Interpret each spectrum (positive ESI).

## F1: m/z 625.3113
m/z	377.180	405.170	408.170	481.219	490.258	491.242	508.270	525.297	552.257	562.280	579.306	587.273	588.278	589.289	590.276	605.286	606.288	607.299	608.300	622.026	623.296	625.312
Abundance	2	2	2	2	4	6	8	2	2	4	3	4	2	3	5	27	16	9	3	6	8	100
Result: Level 4: C35H42F2N2O6 | [M+H]+. Retention time: 233 s.
Peaks: m/z 552.257 C32H36F2NO5+; m/z 562.280 C34H38F2NO4+; m/z 579.306 C34H41F2N2O4+; m/z 589.289 C35H39F2N2O4+; m/z 590.276 C35H38F2NO5+; m/z 607.299 C35H41F2N2O5+; m/z 625.312 C35H43F2N2O6+ precursor

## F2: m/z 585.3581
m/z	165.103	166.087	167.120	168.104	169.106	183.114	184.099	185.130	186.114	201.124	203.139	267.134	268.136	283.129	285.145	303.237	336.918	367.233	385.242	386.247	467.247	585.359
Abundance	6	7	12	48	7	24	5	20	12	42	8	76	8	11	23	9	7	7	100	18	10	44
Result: Level 2: dehydroxynocardamine | C27H48N6O8 | [M+H]+ | C1(=O)CCC(=O)NCCCCCNC(=O)CCC(=O)NCCCCCN(O)C(=O)CCC(=O)NCCCCCN1O. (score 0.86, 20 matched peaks). Retention time: 326 s.
Peaks: m/z 165.103 C9H13N2O+; m/z 166.087 C9H12NO2+; m/z 167.120 C9H15N2O+; m/z 168.104 C9H14NO2+; m/z 183.114 C9H15N2O2+; m/z 185.130 C9H17N2O2+; m/z 186.114 C9H16NO3+; m/z 201.124 C9H17N2O3+; m/z 203.139 C9H19N2O3+; m/z 303.237 C14H31N4O3+; m/z 467.247 C22H35N4O7+; m/z 585.359 C27H49N6O8+ precursor

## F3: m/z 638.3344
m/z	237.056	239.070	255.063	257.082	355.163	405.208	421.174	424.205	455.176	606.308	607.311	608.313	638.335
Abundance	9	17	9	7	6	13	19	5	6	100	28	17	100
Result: Unassigned. Retention time: 341 s.

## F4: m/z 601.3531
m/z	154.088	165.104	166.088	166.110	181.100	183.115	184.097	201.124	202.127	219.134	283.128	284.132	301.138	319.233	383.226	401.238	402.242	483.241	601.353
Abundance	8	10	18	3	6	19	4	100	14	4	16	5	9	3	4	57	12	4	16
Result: Neutral formula C27H48N6O9 ([M+H]+); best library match deferrioxamine E, SMILES O=C1CCC(=O)N(O)CCCCCNC(=O)CCC(=O)N(O)CCCCCNC(=O)CCC(=O)N(O)CCCCCN1. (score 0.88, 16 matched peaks). Retention time: 346 s.
Peaks: m/z 154.088 C8H12NO2+; m/z 165.104 C9H13N2O+; m/z 166.088 C9H12NO2+; m/z 183.115 C9H15N2O2+; m/z 201.124 C9H17N2O3+; m/z 319.233 C14H31N4O4+; m/z 483.241 C22H35N4O8+; m/z 601.353 C27H49N6O9+ precursor

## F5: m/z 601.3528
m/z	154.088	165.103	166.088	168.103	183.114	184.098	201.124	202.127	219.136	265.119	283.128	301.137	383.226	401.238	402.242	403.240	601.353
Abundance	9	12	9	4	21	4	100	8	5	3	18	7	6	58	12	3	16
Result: [M+H]+ of deferrioxamine E (C27H48N6O9); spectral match. O=C1CCC(=O)N(O)CCCCCNC(=O)CCC(=O)N(O)CCCCCNC(=O)CCC(=O)N(O)CCCCCN1. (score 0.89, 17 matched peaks). Retention time: 349 s.
Peaks: m/z 154.088 C8H12NO2+; m/z 165.103 C9H13N2O+; m/z 166.088 C9H12NO2+; m/z 168.103 C9H14NO2+; m/z 183.114 C9H15N2O2+; m/z 201.124 C9H17N2O3+; m/z 601.353 C27H49N6O9+ precursor

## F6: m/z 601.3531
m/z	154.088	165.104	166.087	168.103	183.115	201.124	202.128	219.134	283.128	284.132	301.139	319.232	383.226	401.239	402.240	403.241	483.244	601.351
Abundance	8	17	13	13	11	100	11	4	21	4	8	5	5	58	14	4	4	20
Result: C27H48N6O9, seen as [M+H]+. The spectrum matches deferrioxamine E, O=C1CCC(=O)N(O)CCCCCNC(=O)CCC(=O)N(O)CCCCCNC(=O)CCC(=O)N(O)CCCCCN1 (MSI level 2). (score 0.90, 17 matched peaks). Retention time: 351 s.
Peaks: m/z 154.088 C8H12NO2+; m/z 165.104 C9H13N2O+; m/z 166.087 C9H12NO2+; m/z 168.103 C9H14NO2+; m/z 183.115 C9H15N2O2+; m/z 201.124 C9H17N2O3+; m/z 319.232 C14H31N4O4+; m/z 483.244 C22H35N4O8+; m/z 601.351 C27H49N6O9+ precursor

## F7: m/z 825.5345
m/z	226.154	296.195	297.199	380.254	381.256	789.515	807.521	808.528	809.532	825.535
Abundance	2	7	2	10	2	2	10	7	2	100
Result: Ion formula C46H73N4O9+; adduct and structure open. (p = 1.00). Retention time: 534 s.
Peaks: m/z 226.154 C11H20N3O2+; m/z 380.254 C20H34N3O4+; m/z 789.515 C46H69N4O7+; m/z 807.521 C46H71N4O8+; m/z 825.535 C46H73N4O9+ precursor

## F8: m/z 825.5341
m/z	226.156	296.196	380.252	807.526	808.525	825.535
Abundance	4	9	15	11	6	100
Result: Ion formula C46H73N4O9+; adduct and structure open. (p = 1.00). Retention time: 537 s.
Peaks: m/z 226.156 C11H20N3O2+; m/z 296.196 C15H26N3O3+; m/z 807.526 C46H71N4O8+; m/z 825.535 C46H73N4O9+ precursor

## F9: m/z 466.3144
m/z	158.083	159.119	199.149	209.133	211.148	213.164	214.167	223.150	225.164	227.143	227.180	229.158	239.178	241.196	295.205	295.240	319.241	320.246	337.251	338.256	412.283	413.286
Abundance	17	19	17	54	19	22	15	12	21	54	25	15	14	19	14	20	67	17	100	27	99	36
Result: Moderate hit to glycocholic acid, CC(CCC(=O)NCC(=O)O)C1CCC2C3C(O)CC4CC(O)CCC4(C)C3CC(O)C12C; C26H43NO6 as [M+H]+. The formula is firmer than the structure. Retention time: 592 s.
Peaks: m/z 158.083 C7H12NO3+; m/z 159.119 C12H15+; m/z 199.149 C15H19+; m/z 209.133 C16H17+; m/z 211.148 C16H19+; m/z 213.164 C16H21+; m/z 223.150 C17H19+; m/z 225.164 C17H21+; m/z 227.143 C16H19O+; m/z 229.158 C16H21O+; m/z 239.178 C18H23+; m/z 241.196 C18H25+; m/z 319.241 C24H31+; m/z 337.251 C24H33O+

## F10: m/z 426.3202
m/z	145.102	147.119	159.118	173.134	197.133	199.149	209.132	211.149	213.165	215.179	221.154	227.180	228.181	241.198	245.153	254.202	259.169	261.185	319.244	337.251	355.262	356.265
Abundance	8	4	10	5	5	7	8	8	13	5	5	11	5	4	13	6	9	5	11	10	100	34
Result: [M+NH4]+ of C24H40O5: cholic acid, CC(CCC(=O)O)C1CCC2C3C(O)CC4CC(O)CCC4(C)C3CC(O)C12C, or an isomer much like it. (p = 0.95). Retention time: 636 s.
Peaks: m/z 145.102 C11H13+; m/z 147.119 C11H15+; m/z 159.118 C12H15+; m/z 173.134 C13H17+; m/z 197.133 C15H17+; m/z 199.149 C15H19+; m/z 209.132 C16H17+; m/z 211.149 C16H19+; m/z 213.165 C16H21+; m/z 215.179 C16H23+; m/z 221.154 C14H21O2+; m/z 227.180 C17H23+; m/z 337.251 C24H33O+; m/z 355.262 C24H35O2+
Candidates for C24H40O5 [M+NH4]+, with the chance of each: cholic acid, CC(CCC(=O)O)C1CCC2C3C(O)CC4CC(O)CCC4(C)C3CC(O)C12C, p=0.43; Muricholic acid, CC(CCC(=O)O)C1CCC2C3C(O)C(O)C4CC(O)CCC4(C)C3CCC12C, p=0.10; CC(CCC(=O)O)C1C(O)CC2C3C(O)CC4CCCCC4(C)C3CC(O)C21C, p=0.07; CC(CCC(=O)O)C1CC(O)C2C3CCC4CC(O)CCC4(C)C3C(O)CC12C, p=0.05; 1,3,12-Trihydroxycholan-24-oic acid, CC(CCC(=O)O)C1CCC2C3CCC4CC(O)CC(O)C4(C)C3CC(O)C12C, p=0.04; something else, p=0.31

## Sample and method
Organism: Streptomyces
Acquired on: Bruker maXis ESI Quadrupole TOF
Sample: extract: methanol, solid phase extraction; medium: YPM agar; material: agar culture extract
